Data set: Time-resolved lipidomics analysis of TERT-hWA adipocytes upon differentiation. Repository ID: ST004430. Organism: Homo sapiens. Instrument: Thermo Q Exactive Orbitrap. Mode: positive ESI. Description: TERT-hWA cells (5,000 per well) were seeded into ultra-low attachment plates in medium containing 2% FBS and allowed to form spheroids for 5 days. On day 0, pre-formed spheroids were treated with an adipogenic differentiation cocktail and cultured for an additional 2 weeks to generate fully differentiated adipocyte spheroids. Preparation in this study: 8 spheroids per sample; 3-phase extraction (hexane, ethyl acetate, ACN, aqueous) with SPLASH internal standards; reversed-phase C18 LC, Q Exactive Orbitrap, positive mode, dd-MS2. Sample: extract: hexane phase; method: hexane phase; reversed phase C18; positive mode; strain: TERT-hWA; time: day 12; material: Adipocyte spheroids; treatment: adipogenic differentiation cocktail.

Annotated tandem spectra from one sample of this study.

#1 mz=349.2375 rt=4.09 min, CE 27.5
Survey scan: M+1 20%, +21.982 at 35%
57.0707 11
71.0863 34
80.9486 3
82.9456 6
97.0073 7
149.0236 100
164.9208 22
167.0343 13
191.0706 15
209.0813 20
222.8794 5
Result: Ion C21H33O4+, likely [M+H]+ of C21H32O4; structure open. Class: Benzene and substituted derivatives. Confidence 0.99.
Peak assignments: 57.0707 C4H9+; 71.0863 C5H11+; 149.0236 C8H5O3+; 167.0343 C8H7O4+; 191.0706 C11H11O3+; 209.0813 C11H13O4+

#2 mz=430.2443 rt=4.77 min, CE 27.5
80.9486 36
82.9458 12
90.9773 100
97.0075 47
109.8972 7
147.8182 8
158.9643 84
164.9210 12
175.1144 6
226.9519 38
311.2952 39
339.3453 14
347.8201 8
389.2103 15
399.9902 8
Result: No confident match or formula.

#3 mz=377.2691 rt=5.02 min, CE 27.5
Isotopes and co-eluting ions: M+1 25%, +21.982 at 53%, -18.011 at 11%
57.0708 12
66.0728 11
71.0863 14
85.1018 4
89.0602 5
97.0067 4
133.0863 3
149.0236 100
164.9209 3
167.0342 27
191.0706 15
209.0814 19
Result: The ion is C23H37O4+. Class: Benzene and substituted derivatives. Confidence 0.99.
Peak assignments: 57.0708 C4H9+; 71.0863 C5H11+; 85.1018 C6H13+; 149.0236 C8H5O3+; 167.0342 C8H7O4+; 191.0706 C11H11O3+; 209.0814 C11H13O4+

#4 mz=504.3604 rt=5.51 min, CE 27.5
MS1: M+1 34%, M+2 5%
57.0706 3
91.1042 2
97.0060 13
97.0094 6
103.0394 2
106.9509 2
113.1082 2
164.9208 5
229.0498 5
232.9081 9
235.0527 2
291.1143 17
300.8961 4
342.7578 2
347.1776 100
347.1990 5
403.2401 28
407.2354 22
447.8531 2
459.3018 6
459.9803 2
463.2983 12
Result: Unassigned.

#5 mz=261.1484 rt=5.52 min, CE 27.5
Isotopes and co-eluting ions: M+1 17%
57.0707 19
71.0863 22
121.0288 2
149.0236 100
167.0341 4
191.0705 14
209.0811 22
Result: The ion is C16H21O3+. Class: Benzene and substituted derivatives. Confidence 1.00.
Peak assignments: 57.0707 C4H9+; 71.0863 C5H11+; 149.0236 C8H5O3+; 191.0705 C11H11O3+ loss of C5H10

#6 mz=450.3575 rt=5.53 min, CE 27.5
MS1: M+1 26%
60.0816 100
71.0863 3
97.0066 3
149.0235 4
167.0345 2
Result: The ion is C27H48NO4+. Confidence 0.97.
Peak assignments: 60.0816 C3H10N+; 149.0235 C8H5O3+

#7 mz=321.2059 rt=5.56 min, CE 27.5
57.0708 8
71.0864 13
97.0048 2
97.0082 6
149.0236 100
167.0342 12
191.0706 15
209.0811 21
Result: Ion C19H29O4+, likely [M+H]+ of C19H28O4; structure open. Class: Benzene and substituted derivatives. Confidence 0.98.
Peak assignments: 57.0708 C4H9+; 71.0864 C5H11+; 149.0236 C8H5O3+; 167.0342 C8H7O4+; 191.0706 C11H11O3+; 209.0811 C11H13O4+
Candidates for C19H28O4 [M+H]+, with the chance of each: 14% CCCCCCC(C)OC(=O)c1ccccc1C(=O)OCCC (in silico); 9% Phthalic acid, octyl propyl ester, CCCCCCCCOC(=O)c1ccccc1C(=O)OCCC; 6% 2-undecoxycarbonylbenzoic acid, CCCCCCCCCCCOC(=O)c1ccccc1C(=O)O; 3% 2-O-(2-ethylhexyl) 1-O-propyl benzene-1,2-dicarboxylate, CCCCC(CC)COC(=O)c1ccccc1C(=O)OCCC; 3% CCCCCC(CC)OC(=O)c1ccccc1C(=O)OCCC (in silico); 65% other

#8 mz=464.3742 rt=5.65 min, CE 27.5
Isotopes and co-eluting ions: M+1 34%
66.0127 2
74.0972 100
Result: Best ion formula, uncertain: C28H50NO4+. Confidence 0.78.
Peak assignments: 74.0972 C4H12N+

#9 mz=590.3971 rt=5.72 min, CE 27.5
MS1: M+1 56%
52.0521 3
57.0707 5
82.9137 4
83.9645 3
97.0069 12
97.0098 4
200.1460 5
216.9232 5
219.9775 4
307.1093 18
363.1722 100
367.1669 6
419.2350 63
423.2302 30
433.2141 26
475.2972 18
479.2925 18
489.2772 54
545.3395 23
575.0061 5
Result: No confident match or formula.

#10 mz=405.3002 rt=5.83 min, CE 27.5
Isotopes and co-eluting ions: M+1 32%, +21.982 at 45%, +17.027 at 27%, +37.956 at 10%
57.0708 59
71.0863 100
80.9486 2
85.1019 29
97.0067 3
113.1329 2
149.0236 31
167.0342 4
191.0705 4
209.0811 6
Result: Ion C25H41O4+, likely [M+H]+ of C25H40O4; structure open. Class: Benzene and substituted derivatives. Confidence 0.98.
Peak assignments: 57.0708 C4H9+; 71.0863 C5H11+; 85.1019 C6H13+; 149.0236 C8H5O3+; 167.0342 C8H7O4+; 191.0705 C11H11O3+; 209.0811 C11H13O4+
Candidates for C25H40O4 [M+H]+, with the chance of each: 30% 1-O-propyl 2-O-tetradecyl benzene-1,2-dicarboxylate, CCCCCCCCCCCCCCOC(=O)c1ccccc1C(=O)OCCC; 14% CC(C)CCCCCCOC(=O)c1ccccc1C(=O)OCCCCCC(C)C; 5% 2-O-nonyl 1-O-octyl benzene-1,2-dicarboxylate, CCCCCCCCCOC(=O)c1ccccc1C(=O)OCCCCCCCC; 3% 2-O-(4-methylpentyl) 1-O-undecyl benzene-1,2-dicarboxylate, CCCCCCCCCCCOC(=O)c1ccccc1C(=O)OCCCC(C)C; 48% other

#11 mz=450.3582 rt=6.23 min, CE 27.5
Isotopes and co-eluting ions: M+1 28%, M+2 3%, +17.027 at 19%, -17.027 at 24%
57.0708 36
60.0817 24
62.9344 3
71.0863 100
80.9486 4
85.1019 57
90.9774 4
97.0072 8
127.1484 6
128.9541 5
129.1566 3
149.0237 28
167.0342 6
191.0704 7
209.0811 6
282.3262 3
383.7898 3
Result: The ion is C27H48NO4+. Class: Benzene and substituted derivatives. Confidence 0.99.
Peak assignments: 57.0708 C4H9+; 71.0863 C5H11+; 85.1019 C6H13+; 127.1484 C9H19+; 149.0237 C8H5O3+; 167.0342 C8H7O4+; 191.0704 C11H11O3+; 209.0811 C11H13O4+

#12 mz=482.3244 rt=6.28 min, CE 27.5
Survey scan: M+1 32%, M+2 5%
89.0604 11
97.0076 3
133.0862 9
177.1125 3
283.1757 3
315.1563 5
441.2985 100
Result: The ion is C28H45NNaO4+. This ion alone may not settle the call. Confidence 0.95.
Peak assignments: 441.2985 C26H42NaO4+ loss of C2H3N

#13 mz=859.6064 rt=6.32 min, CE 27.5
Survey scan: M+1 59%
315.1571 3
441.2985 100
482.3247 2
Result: The ion is C52H84NaO8+. Class: Benzene and substituted derivatives. Confidence 0.98.
Peak assignments: 441.2985 C26H42NaO4+

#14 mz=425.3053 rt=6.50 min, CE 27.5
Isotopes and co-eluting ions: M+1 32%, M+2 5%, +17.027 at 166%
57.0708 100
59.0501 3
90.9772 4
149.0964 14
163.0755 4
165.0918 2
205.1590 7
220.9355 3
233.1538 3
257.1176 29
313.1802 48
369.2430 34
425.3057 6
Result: The ion is C28H41O3+. Confidence 0.91.
Peak assignments: 57.0708 C4H9+; 149.0964 C10H13O+; 163.0755 C10H11O2+; 205.1590 C14H21O+; 257.1176 C16H17O3+; 313.1802 C20H25O3+; 369.2430 C24H33O3+ loss of C4H8; 425.3057 precursor

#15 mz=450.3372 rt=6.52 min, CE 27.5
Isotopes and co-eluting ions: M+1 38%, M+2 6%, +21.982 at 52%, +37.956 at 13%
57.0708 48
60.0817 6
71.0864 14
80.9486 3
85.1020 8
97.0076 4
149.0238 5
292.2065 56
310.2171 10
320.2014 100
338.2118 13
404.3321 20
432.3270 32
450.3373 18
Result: Best formula C30H43NO2 as [M+H]+; not identified further.
Peak assignments: 57.0708 C4H9+; 60.0817 C3H10N+; 71.0864 C5H11+; 85.1020 C6H13+; 292.2065 C21H26N+; 310.2171 C21H28NO+; 320.2014 C22H26NO+; 338.2118 C22H28NO2+; 404.3321 C29H42N+ loss of CH2O2; 432.3270 C30H42NO+ loss of H2O; 450.3373 precursor

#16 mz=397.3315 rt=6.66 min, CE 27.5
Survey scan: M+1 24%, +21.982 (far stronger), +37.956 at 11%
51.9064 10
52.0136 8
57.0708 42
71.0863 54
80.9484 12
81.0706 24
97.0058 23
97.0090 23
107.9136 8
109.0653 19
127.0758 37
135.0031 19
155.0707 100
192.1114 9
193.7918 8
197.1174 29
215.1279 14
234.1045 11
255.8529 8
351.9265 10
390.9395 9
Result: Ion C24H45O4+, likely [M+H]+ of C24H44O4; structure open. Confidence 0.92.
Peak assignments: 57.0708 C4H9+; 71.0863 C5H11+; 81.0706 C6H9+; 109.0653 C7H9O+; 127.0758 C7H11O2+; 155.0707 C8H11O3+; 197.1174 C11H17O3+; 215.1279 C11H19O4+
Candidates for C24H44O4 [M+H]+, with the chance of each: 17% bis(2-ethylhexyl) cyclohexane-1,2-dicarboxylate, CCCCC(CC)COC(=O)C1CCCCC1C(=O)OCC(CC)CCCC; 13% bis(6-methylheptyl) cyclohexane-1,2-dicarboxylate, CC(C)CCCCCOC(=O)C1CCCCC1C(=O)OCCCCCC(C)C; 3% bis(2-ethylhexyl) 2-methyl-5-methylidenehexanedioate, C=C(CCC(C)C(=O)OCC(CC)CCCC)C(=O)OCC(CC)CCCC; 67% other

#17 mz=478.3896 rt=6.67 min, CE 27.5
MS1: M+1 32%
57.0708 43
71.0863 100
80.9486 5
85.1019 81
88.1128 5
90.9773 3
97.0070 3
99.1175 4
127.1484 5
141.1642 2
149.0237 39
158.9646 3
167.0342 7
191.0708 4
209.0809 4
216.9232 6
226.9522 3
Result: The ion is C29H52NO4+. Class: Benzene and substituted derivatives. Confidence 0.99.
Peak assignments: 57.0708 C4H9+; 71.0863 C5H11+; 85.1019 C6H13+; 127.1484 C9H19+; 149.0237 C8H5O3+; 167.0342 C8H7O4+; 209.0809 C11H13O4+

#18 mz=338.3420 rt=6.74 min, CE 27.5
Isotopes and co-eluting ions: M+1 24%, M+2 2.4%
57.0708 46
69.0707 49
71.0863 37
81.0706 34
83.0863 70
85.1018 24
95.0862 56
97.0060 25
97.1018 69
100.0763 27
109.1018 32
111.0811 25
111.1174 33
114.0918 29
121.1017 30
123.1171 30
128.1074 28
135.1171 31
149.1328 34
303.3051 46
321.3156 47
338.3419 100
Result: The ion is C22H44NO+. Class: Fatty Acyls. Confidence 1.00.
Peak assignments: 57.0708 C4H9+; 69.0707 C5H9+; 71.0863 C5H11+; 81.0706 C6H9+; 83.0863 C6H11+; 85.1018 C6H13+; 95.0862 C7H11+; 97.1018 C7H13+; 100.0763 C5H10NO+; 109.1018 C8H13+; 111.0811 C7H11O+; 111.1174 C8H15+; 114.0918 C6H12NO+; 121.1017 C9H13+; 123.1171 C9H15+; 128.1074 C7H14NO+; 135.1171 C10H15+; 149.1328 C11H17+; 303.3051 C22H39+ loss of H2O + NH3; 321.3156 C22H41O+ loss of NH3; 338.3419 precursor

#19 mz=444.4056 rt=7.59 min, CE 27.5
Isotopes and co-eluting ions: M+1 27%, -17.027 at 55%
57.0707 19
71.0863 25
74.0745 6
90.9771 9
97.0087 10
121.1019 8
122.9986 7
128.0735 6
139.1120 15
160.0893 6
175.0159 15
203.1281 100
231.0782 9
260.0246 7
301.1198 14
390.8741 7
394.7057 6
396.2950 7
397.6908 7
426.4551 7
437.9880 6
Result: The ion is C26H54NO4+. Class: Fatty Acyls. Confidence 0.92.
Peak assignments: 57.0707 C4H9+; 71.0863 C5H11+; 121.1019 C9H13+; 139.1120 C9H15O+; 203.1281 C10H19O4+
Candidates for C26H50O4 [M+NH4]+, with the chance of each: 30% Dioctyl sebacate, CCCCCCCCOC(=O)CCCCCCCCC(=O)OCCCCCCCC; 6% bis (2ethylhexyl) sebacate, CCCCC(CC)COC(=O)CCCCCCCCC(=O)OCC(CC)CCCC; 4% bis(6-methylheptyl) decanedioate, CC(C)CCCCCOC(=O)CCCCCCCCC(=O)OCCCCCC(C)C; 4% bis(2-ethylhexyl) 2-ethyloctanedioate, CCCCC(CC)COC(=O)CCCCCC(CC)C(=O)OCC(CC)CCCC; 56% other

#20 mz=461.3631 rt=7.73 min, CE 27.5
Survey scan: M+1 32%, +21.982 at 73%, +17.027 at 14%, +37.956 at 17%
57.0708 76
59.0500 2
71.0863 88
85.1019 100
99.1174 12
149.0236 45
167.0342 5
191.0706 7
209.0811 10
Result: The ion is C29H49O4+. Class: Benzene and substituted derivatives. Confidence 1.00.
Peak assignments: 57.0708 C4H9+; 71.0863 C5H11+; 85.1019 C6H13+; 99.1174 C7H15+; 149.0236 C8H5O3+; 167.0342 C8H7O4+; 191.0706 C11H11O3+; 209.0811 C11H13O4+

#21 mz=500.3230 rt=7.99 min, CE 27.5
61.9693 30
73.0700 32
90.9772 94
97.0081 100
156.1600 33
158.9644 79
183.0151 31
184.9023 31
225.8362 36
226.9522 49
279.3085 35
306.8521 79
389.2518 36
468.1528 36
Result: Not annotated.

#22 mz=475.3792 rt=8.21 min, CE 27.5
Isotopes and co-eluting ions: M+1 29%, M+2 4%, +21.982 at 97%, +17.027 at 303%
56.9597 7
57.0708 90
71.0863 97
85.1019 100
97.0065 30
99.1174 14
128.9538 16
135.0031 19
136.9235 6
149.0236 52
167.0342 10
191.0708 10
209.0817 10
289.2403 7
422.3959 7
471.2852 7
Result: The ion is C30H51O4+. Class: Benzene and substituted derivatives. Confidence 1.00.
Peak assignments: 57.0708 C4H9+; 71.0863 C5H11+; 85.1019 C6H13+; 99.1174 C7H15+; 149.0236 C8H5O3+; 167.0342 C8H7O4+; 191.0708 C11H11O3+; 209.0817 C11H13O4+

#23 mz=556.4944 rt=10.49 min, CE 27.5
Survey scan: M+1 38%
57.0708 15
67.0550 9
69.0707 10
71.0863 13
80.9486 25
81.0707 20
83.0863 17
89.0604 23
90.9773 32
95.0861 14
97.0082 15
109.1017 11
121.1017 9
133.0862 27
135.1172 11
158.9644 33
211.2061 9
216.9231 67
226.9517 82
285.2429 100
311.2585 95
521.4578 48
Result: [M+NH4]+ of DG 14:0_16:1, C33H62O5 (rule-based lipid annotation). Double-bond positions are not determined.
Peak assignments: 57.0708 C4H9+; 67.0550 C5H7+; 69.0707 C5H9+; 71.0863 C5H11+; 81.0707 C6H9+; 83.0863 C6H11+; 95.0861 C7H11+; 109.1017 C8H13+; 121.1017 C9H13+; 135.1172 C10H15+; 211.2061 C14H27O+; 285.2429 C17H33O3+; 311.2585 C19H35O3+; 521.4578 C33H61O4+ loss of H2O + NH3

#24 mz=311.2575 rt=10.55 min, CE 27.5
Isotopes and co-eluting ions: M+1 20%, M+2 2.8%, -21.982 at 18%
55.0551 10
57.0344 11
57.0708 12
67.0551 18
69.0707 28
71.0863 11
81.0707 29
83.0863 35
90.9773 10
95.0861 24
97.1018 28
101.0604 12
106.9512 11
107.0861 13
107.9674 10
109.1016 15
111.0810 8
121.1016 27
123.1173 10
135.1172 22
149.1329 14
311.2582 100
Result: The ion is C19H35O3+. Class: Glycerolipids. May be an in-source fragment. Confidence 1.00.
Peak assignments: 55.0551 C4H7+; 57.0344 C3H5O+; 57.0708 C4H9+; 67.0551 C5H7+; 69.0707 C5H9+; 71.0863 C5H11+; 81.0707 C6H9+; 83.0863 C6H11+; 95.0861 C7H11+; 97.1018 C7H13+; 101.0604 C5H9O2+; 107.0861 C8H11+; 109.1016 C8H13+; 111.0810 C7H11O+; 121.1016 C9H13+; 123.1173 C9H15+; 135.1172 C10H15+; 149.1329 C11H17+; 311.2582 precursor

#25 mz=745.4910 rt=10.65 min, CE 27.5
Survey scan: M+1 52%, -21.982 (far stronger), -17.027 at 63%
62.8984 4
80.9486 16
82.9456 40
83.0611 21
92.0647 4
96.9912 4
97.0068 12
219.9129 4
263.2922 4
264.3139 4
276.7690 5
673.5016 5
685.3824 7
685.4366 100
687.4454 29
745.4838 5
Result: No annotation.
